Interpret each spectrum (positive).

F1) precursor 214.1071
57.0701/11(C4H9+) 69.0698/2 81.0697/2 85.0646/7(C5H9O+) 86.0962/6(C5H12N+) 102.0184/3 112.0756/3 129.0907/2 140.0339/5(C6H6NO3+ (C4H10O lost)) 154.0856/3 172.0964/100(C8H14NO3+ (C2H2O lost)) 173.0996/5 195.0648/2 196.0965/7(C10H14NO3+ (H2O lost)) 214.1073/23(C10H16NO4+ precursor)
ID: Ion formula C10H16NO4+; adduct and structure open. (p = 1.00). tR 5.8 min.

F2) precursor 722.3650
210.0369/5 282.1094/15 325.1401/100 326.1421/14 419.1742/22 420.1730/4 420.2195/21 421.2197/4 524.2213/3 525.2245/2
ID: No confident match or formula. tR 5.8 min.

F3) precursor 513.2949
86.0598/3 261.1494/2 286.1795/6(C18H24NO2+) 304.1899/100(C18H26NO3+) 305.1932/10 316.1897/12(C19H26NO3+) 346.2003/11(C20H28NO4+) 453.2737/3 471.2840/18(C27H39N2O5+ (C2H2O lost)) 472.2870/3 495.2842/12(C29H39N2O5+ (H2O lost)) 496.2873/2 513.2944/10(C29H41N2O6+ precursor)
ID: Ion formula C29H41N2O6+; adduct and structure open. (p = 0.94). tR 5.9 min.

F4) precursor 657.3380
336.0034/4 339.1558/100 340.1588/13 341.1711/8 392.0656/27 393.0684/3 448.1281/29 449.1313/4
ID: No annotation. tR 5.9 min.

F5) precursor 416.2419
58.0653/8(C3H8N+) 81.0697/8(C6H9+) 84.0442/11(C4H6NO+) 102.0548/14(C4H8NO2+) 105.0697/9(C8H9+) 119.0853/100(C9H11+) 120.0653/12(C4H10NO3+) 120.0886/19 135.0437/8(C8H7O2+) 144.0652/7(C6H10NO3+) 152.0339/19(C7H6NO3+) 159.1164/11(C12H15+) 161.1320/8(C12H17+) 166.0860/7(C9H12NO2+) 170.0444/8(C7H8NO4+) 173.1321/22(C13H17+) 188.0549/34(C7H10NO5+) 190.0858/8(C11H12NO2+) 199.1476/9(C15H19+) 201.1633/9(C15H21+) 210.1121/13(C11H16NO3+) 213.1633/9(C16H21+) 227.1789/14(C17H23+) 229.1946/15(C17H25+) 271.2048/15(C19H27O+) 370.2366/23(C23H32NO3+ (CH2O2 lost)) 398.2308/21(C24H32NO4+ (H2O lost)) 416.2455/13(C24H34NO5+ precursor)
ID: Ion C24H34NO5+, likely [M+H]+ of C24H33NO5; structure open. (p = 0.88). tR 5.9 min.

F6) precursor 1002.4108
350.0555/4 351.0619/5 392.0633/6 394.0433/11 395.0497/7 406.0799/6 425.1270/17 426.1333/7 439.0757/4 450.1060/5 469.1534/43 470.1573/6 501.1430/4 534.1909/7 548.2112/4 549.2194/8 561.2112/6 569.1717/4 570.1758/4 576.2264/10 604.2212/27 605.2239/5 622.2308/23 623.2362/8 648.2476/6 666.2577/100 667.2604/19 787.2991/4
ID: Not annotated. tR 5.7 min.

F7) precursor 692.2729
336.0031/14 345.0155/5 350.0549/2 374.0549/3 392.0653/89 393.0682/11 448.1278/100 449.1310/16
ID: Unassigned. tR 5.7 min.

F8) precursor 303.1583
67.0542/2(C5H7+) 79.0541/2(C6H7+) 81.0697/2(C6H9+) 93.0697/3(C7H9+) 107.0853/2(C8H11+) 109.1009/3(C8H13+) 133.1009/2(C10H13+) 135.1166/3(C10H15+) 149.0960/2(C10H13O+) 153.0179/3(C7H5O4+) 153.0541/3(C8H9O3+) 155.0334/3(C7H7O4+) 163.1113/9(C11H15O+) 181.0491/21(C9H9O4+) 189.0907/2(C12H13O2+) 195.0648/2(C10H11O4+) 207.0648/3(C11H11O4+ (C7H12 lost)) 221.0802/1(C12H13O4+ (C6H10 lost)) 225.1268/3(C16H17O+ (C2H6O3 lost)) 233.0802/2(C13H13O4+ (C5H10 lost)) 234.0879/3(C13H14O4+•) 235.0941/1 247.0943/4 248.1037/26(C14H16O4+•) 249.1084/2 257.1529/2(C17H21O2+ (CH2O2 lost)) 259.1687/3(C17H23O2+ (CO2 lost)) 303.1582/100(C18H23O4+ precursor)
ID: Ion formula C18H23O4+; adduct and structure open. (p = 0.99). tR 5.7 min.

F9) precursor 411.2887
67.0542/13(C5H7+) 81.0697/8(C6H9+) 85.0646/55(C5H9O+) 95.0489/6(C6H7O+) 95.0853/8(C7H11+) 107.0853/7(C8H11+) 113.0594/33(C6H9O2+) 119.0852/6(C9H11+) 121.1009/7(C9H13+) 145.1008/7(C11H13+) 147.1165/6(C11H15+) 149.1321/13(C11H17+) 159.1165/20(C12H15+) 161.1320/6(C12H17+) 182.1172/10 188.0549/13 199.1474/6(C15H19+) 205.0466/6 214.1069/13 225.1632/6(C17H21+) 243.1737/8(C17H23O+) 251.1789/11(C19H23+) 269.1893/100(C19H25O+) 270.1929/12 297.2203/13(C21H29O+) 299.2360/7(C21H31O+) 393.2773/15(C27H37O2+ (H2O lost)) 411.2879/56(C27H39O3+ precursor)
ID: Ion formula C27H39O3+; adduct and structure open. Likely class: Steroids and steroid derivatives. (p = 1.00). tR 6.0 min.

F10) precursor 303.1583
67.0542/2(C5H7+) 79.0540/2(C6H7+) 81.0697/3(C6H9+) 93.0697/3(C7H9+) 107.0854/2(C8H11+) 109.1009/2(C8H13+) 133.1009/3(C10H13+) 135.1165/3(C10H15+) 149.0959/2(C10H13O+) 153.0179/3(C7H5O4+) 153.0542/2(C8H9O3+) 155.0335/3(C7H7O4+) 163.1113/8(C11H15O+) 181.0491/19(C9H9O4+) 189.0905/1(C12H13O2+) 195.0647/1(C10H11O4+) 207.0647/2(C11H11O4+ (C7H12 lost)) 221.0802/2(C12H13O4+ (C6H10 lost)) 225.1269/3(C16H17O+ (C2H6O3 lost)) 233.0804/1(C13H13O4+ (C5H10 lost)) 234.0880/3(C13H14O4+•) 235.0940/1 247.0956/3(C14H15O4+ (C4H8 lost)) 248.1037/25(C14H16O4+•) 249.1081/2 259.1688/2(C17H23O2+ (CO2 lost)) 285.1475/1(C18H21O3+ (H2O lost)) 303.1582/100(C18H23O4+ precursor)
ID: Ion formula C18H23O4+; adduct and structure open. (p = 0.99). tR 5.9 min.

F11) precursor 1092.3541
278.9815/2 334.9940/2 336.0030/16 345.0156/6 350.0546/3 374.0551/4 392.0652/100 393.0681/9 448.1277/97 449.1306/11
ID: Unassigned. tR 5.9 min.

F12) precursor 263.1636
67.0542/3(C5H7+) 68.9971/4(C3HO2+) 73.0283/4(C3H5O2+) 79.0541/3(C6H7+) 81.0697/14(C6H9+) 93.0697/3(C7H9+) 95.0490/7(C6H7O+) 95.0854/4(C7H11+) 97.0282/25(C5H5O2+) 99.0439/9(C5H7O2+) 105.0697/7(C8H9+) 107.0853/5(C8H11+) 113.0231/16(C5H5O3+) 115.0388/8(C5H7O3+) 125.0595/6(C7H9O2+) 133.1010/8(C10H13+) 147.1165/16(C11H15+) 149.1322/22(C11H17+) 151.0750/16(C9H11O2+) 163.0750/4(C10H11O2+) 175.1114/8(C12H15O+ (C4H8O2 lost)) 181.0857/7(C10H13O3+ (C6H10 lost)) 189.0907/3(C12H13O2+ (C4H10O lost)) 195.1012/4(C11H15O3+ (C5H8 lost)) 203.1063/12(C13H15O2+ (C3H8O lost)) 219.1375/17(C14H19O2+ (C2H4O lost)) 245.1531/17(C16H21O2+ (H2O lost)) 263.1636/100(C16H23O3+ precursor)
ID: Ion C16H23O3+, likely [M+H]+ of C16H22O3; structure open. (p = 0.76). tR 5.9 min.

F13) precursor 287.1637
79.0541/4(C6H7+) 81.0697/14(C6H9+) 82.0731/4 91.0541/4(C7H7+) 93.0697/7(C7H9+) 105.0697/5(C8H9+) 109.1010/4(C8H13+) 113.0595/4 133.1009/11(C10H13+) 135.1166/6(C10H15+) 139.0387/13(C7H7O3+) 141.0544/3 165.0543/100(C9H9O3+) 166.0578/5 179.0700/5(C10H11O3+) 191.0699/7(C11H11O3+ (C7H12 lost)) 193.0856/5(C11H13O3+ (C7H10 lost)) 204.1140/5 205.0855/10(C12H13O3+ (C6H10 lost)) 209.1320/7(C16H17+ (C2H6O3 lost)) 219.1008/6(C13H15O3+ (C5H8 lost)) 231.1011/14(C14H15O3+ (C4H8 lost)) 232.1088/16(C14H16O3+•) 233.1164/6(C14H17O3+ (C4H6 lost)) 245.1532/36(C16H21O2+ (C2H2O lost)) 246.1565/10 255.1373/5(C17H19O2+ (CH4O lost)) 287.1636/68(C18H23O3+ precursor)
ID: Ion formula C18H23O3+; adduct and structure open. (p = 1.00). tR 5.9 min.

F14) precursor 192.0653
135.1165/3 150.0544/2 151.0387/2 174.0546/73(C10H8NO2+ (H2O lost)) 175.0578/4 192.0647/100(C10H10NO3+ precursor)
ID: Ion formula C10H10NO3+; adduct and structure open. (p = 1.00). tR 5.8 min.

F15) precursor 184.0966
67.0542/2(C5H7+) 72.0807/2(C4H10N+) 79.0540/2(C6H7+) 81.0697/9(C6H9+) 83.0490/2(C5H7O+) 93.0697/3(C7H9+ (C2H5NO3 lost)) 97.0647/4(C6H9O+ (C3H5NO2 lost)) 111.0802/2(C7H11O+ (C2H3NO2 lost)) 121.0646/3(C8H9O+ (CH5NO2 lost)) 121.1010/11 123.0436/2(C7H7O2+ (C2H7NO lost)) 123.1165/3 124.0755/3(C7H10NO+ (C2H4O2 lost)) 125.0232/2(C6H5O3+ (C3H9N lost)) 125.0595/29(C7H9O2+ (C2H5NO lost)) 139.0751/37(C8H11O2+ (CH3NO lost)) 140.0785/2 141.0543/16(C7H9O3+ (C2H5N lost)) 142.0494/3(C6H8NO3+ (C3H6 lost)) 142.0583/2 142.0861/3(C7H12NO2+ (C2H2O lost)) 149.0957/3 157.0856/5(C8H13O3+ (HCN lost)) 165.0906/2 166.0857/10(C9H12NO2+ (H2O lost)) 167.0699/23(C9H11O3+ (NH3 lost)) 167.1062/7 184.0965/100(C9H14NO3+ precursor)
ID: Ion C9H14NO3+, likely [M+H]+ of C9H13NO3; structure open. (p = 0.92). tR 5.7 min.
Structure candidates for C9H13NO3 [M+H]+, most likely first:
- 3-Aipta, CC(=O)C1=C(O)C(C(C)C)NC1=O, p=0.20
- something else, p=0.80

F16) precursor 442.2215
67.0542/3 81.0697/6(C6H9+) 86.0962/5(C5H12N+) 91.0540/7(C7H7+) 93.0697/3 105.0696/29(C8H9+) 107.0852/3 119.0853/7(C9H11+) 124.0390/4 133.1007/3 145.1009/3 147.1164/100(C11H15+) 148.1198/7 149.1322/3 152.0337/6(C7H6NO3+) 165.1270/7(C11H17O+) 175.1114/8(C12H15O+) 208.0963/56(C11H14NO3+) 209.0996/4 217.1217/6(C14H17O2+) 232.0961/5(C13H14NO3+) 234.0754/16(C12H12NO4+) 250.1067/7(C13H16NO4+) 252.0860/25(C12H14NO5+) 276.0858/10(C14H14NO5+) 302.1741/3 424.2099/6(C25H30NO5+ (H2O lost)) 442.2206/98(C25H32NO6+ precursor)
ID: Ion formula C25H32NO6+; adduct and structure open. (p = 0.99). tR 5.9 min.

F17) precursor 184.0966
67.0542/3(C5H7+) 72.0807/2(C4H10N+) 79.0541/2(C6H7+) 81.0697/8(C6H9+) 93.0697/3(C7H9+ (C2H5NO3 lost)) 97.0646/4(C6H9O+ (C3H5NO2 lost)) 111.0802/2(C7H11O+ (C2H3NO2 lost)) 121.0645/3(C8H9O+ (CH5NO2 lost)) 121.1009/10 123.0437/2(C7H7O2+ (C2H7NO lost)) 123.1165/3 124.0755/2(C7H10NO+ (C2H4O2 lost)) 125.0233/1 125.0595/27(C7H9O2+ (C2H5NO lost)) 139.0751/37(C8H11O2+ (CH3NO lost)) 140.0786/2 141.0543/16(C7H9O3+ (C2H5N lost)) 142.0494/4(C6H8NO3+ (C3H6 lost)) 142.0582/2 142.0859/4(C7H12NO2+ (C2H2O lost)) 149.0957/3 157.0856/5(C8H13O3+ (HCN lost)) 165.0908/2 166.0856/9(C9H12NO2+ (H2O lost)) 167.0699/22(C9H11O3+ (NH3 lost)) 167.1062/7 168.0731/1 184.0964/100(C9H14NO3+ precursor)
ID: Ion C9H14NO3+, likely [M+H]+ of C9H13NO3; structure open. (p = 0.92). tR 5.9 min.
Structure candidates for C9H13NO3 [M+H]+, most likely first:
- 3-Aipta, CC(=O)C1=C(O)C(C(C)C)NC1=O, p=0.20
- something else, p=0.80

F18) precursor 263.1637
73.0282/4(C3H5O2+) 79.0541/5(C6H7+) 81.0697/15(C6H9+) 91.0540/6(C7H7+) 93.0697/7(C7H9+) 95.0489/8(C6H7O+) 95.0853/5(C7H11+) 97.0282/28(C5H5O2+) 99.0439/10(C5H7O2+) 105.0697/11(C8H9+) 107.0853/11(C8H11+) 113.0230/12(C5H5O3+) 115.0387/7(C5H7O3+) 125.0594/6(C7H9O2+) 133.1009/22(C10H13+) 147.1165/18(C11H15+) 149.1321/20(C11H17+) 151.0750/19(C9H11O2+) 163.0750/4(C10H11O2+) 175.1114/7(C12H15O+ (C4H8O2 lost)) 181.0855/8(C10H13O3+ (C6H10 lost)) 195.1011/4(C11H15O3+ (C5H8 lost)) 203.1062/12(C13H15O2+ (C3H8O lost)) 219.1375/14(C14H19O2+ (C2H4O lost)) 245.0806/4 245.1530/19(C16H21O2+ (H2O lost)) 246.0880/7 263.1635/100(C16H23O3+ precursor)
ID: Ion C16H23O3+, likely [M+H]+ of C16H22O3; structure open. (p = 0.75). tR 5.7 min.

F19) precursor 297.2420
57.0700/14(C4H9+) 67.0542/35(C5H7+) 69.0698/14(C5H9+) 71.0854/62(C5H11+) 81.0697/58(C6H9+) 83.0854/16(C6H11+) 85.1010/34(C6H13+) 93.0697/17(C7H9+) 95.0853/53(C7H11+) 97.1010/12(C7H13+) 99.0803/67(C6H11O+) 107.0853/21(C8H11+) 109.1010/27(C8H13+) 113.0958/46(C7H13O+) 121.1009/20(C9H13+) 123.1166/15(C9H15+) 131.0490/23 133.1009/22(C10H13+) 135.1166/22(C10H15+) 147.1165/37(C11H15+) 149.1324/16(C11H17+) 163.1477/15(C12H19+) 165.1271/16(C11H17O+) 170.0444/13 243.2104/14(C18H27+ (3 H2O lost)) 261.2208/23(C18H29O+ (2 H2O lost)) 279.2314/100(C18H31O2+ (H2O lost)) 280.2346/13
ID: Ion formula C18H33O3+; adduct and structure open. (p = 1.00). tR 5.8 min.

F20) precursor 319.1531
79.0541/2(C6H7+) 93.0697/1 95.0490/1 133.1009/1 135.1166/1 153.0178/2(C7H5O4+) 171.0283/2 177.0906/1 178.0983/1 179.0334/11(C9H7O4+) 197.0441/9(C9H9O5+) 201.1274/1 219.0644/2(C12H11O4+) 225.1268/1 229.0852/1 229.1580/2(C16H21O+ (C2H2O4 lost)) 233.0799/1 245.0801/3(C14H13O4+ (C4H10O lost)) 246.0881/15(C14H14O4+•) 247.0930/1 255.1370/1 257.1530/10(C17H21O2+ (CH2O3 lost)) 258.1561/1 264.0989/1 283.1325/2(C18H19O3+ (2 H2O lost)) 301.1426/39(C18H21O4+ (H2O lost)) 302.1461/4 319.1531/100(C18H23O5+ precursor)
ID: Ion formula C18H23O5+; adduct and structure open. (p = 0.99). tR 5.8 min.

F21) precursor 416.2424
58.0653/11(C3H8N+) 74.0599/5(C3H8NO+) 81.0697/5(C6H9+) 84.0442/7(C4H6NO+) 102.0548/11(C4H8NO2+) 105.0697/5(C8H9+) 119.0853/100(C9H11+) 120.0653/13(C4H10NO3+) 120.0886/21 134.0961/7(C9H12N+) 135.0438/10(C8H7O2+) 152.0338/10(C7H6NO3+) 157.1008/5(C12H13+) 159.1165/5(C12H15+) 161.1320/5(C12H17+) 173.1321/9(C13H17+) 188.0550/19(C7H10NO5+) 199.1473/7(C15H19+) 210.1123/9(C11H16NO3+) 213.1632/8(C16H21+) 227.1789/5(C17H23+) 229.1945/8(C17H25+) 251.1788/6(C19H23+) 271.2050/18(C19H27O+) 354.2051/5(C22H28NO3+ (C2H6O2 lost)) 370.2375/8(C23H32NO3+ (CH2O2 lost)) 398.2316/12(C24H32NO4+ (H2O lost)) 416.2458/6(C24H34NO5+ precursor)
ID: Ion C24H34NO5+, likely [M+H]+ of C24H33NO5; structure open. (p = 0.90). tR 5.7 min.

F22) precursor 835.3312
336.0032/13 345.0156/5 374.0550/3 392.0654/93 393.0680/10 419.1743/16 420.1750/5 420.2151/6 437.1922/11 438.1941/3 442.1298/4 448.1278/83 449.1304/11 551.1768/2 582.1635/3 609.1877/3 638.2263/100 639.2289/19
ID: No annotation. tR 5.8 min.

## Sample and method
Organism: Alternaria
MS platform: Q Exactive
Sample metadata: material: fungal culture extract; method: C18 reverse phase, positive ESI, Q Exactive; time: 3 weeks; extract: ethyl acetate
Dataset: Chemical and Genetic Fungal Diversity
MassIVE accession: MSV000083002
